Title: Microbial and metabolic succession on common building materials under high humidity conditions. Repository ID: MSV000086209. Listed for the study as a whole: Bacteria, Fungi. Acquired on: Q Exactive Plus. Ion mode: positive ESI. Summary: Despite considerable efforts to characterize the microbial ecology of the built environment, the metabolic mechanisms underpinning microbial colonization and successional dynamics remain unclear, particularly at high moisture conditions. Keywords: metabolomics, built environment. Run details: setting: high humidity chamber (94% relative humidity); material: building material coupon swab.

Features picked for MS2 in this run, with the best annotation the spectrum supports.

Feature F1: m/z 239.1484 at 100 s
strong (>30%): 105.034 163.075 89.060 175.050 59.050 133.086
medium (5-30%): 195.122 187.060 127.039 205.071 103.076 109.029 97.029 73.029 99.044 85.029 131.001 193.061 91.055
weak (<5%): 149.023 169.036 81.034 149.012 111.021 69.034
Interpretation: Ion C10H23O6+, likely [M+H]+ of C10H22O6; structure open. Estimated probability 0.96.
Peak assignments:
59.050: C3H7O+
69.034: C4H5O+
73.029: C3H5O2+
81.034: C5H5O+
85.029: C4H5O2+
89.060: C4H9O2+
91.055: C7H7+
97.029: C5H5O2+
99.044: C5H7O2+
103.076: C5H11O2+
105.034: C7H5O+
109.029: C6H5O2+
127.039: C6H7O3+
133.086: C6H13O3+
195.122: C8H19O5+ loss of C2H4O
Chance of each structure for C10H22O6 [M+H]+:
0.20 pentaethylene glycol, OCCOCCOCCOCCOCCO
0.80 not listed

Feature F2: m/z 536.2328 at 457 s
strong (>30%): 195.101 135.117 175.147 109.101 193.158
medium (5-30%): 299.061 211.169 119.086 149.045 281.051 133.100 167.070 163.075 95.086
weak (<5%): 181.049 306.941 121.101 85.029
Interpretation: Ion C23H38NO13+, likely [M+NH4]+ of C23H34O13; structure open. Estimated probability 0.97.
Peak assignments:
85.029: C4H5O2+
95.086: C7H11+
109.101: C8H13+
119.086: C9H11+
121.101: C9H13+
133.100: C10H13+
135.117: C10H15+
149.045: C5H9O5+
163.075: C10H11O2+
167.070: C9H11O3+
175.147: C13H19+
181.049: C9H9O4+
193.158: C13H21O+
195.101: C11H15O3+
211.169: C13H23O2+
281.051: C9H13O10+
299.061: C9H15O11+

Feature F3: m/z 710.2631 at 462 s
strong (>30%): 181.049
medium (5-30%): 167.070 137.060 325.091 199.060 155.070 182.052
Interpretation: Ion C33H44NO16+, likely [M+NH4]+ of C33H40O16; structure open. Likely class: Tannins. Estimated probability 0.99.
Peak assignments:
137.060: C8H9O2+
155.070: C8H11O3+
167.070: C9H11O3+
181.049: C9H9O4+
199.060: C9H11O5+
325.091: C15H17O8+
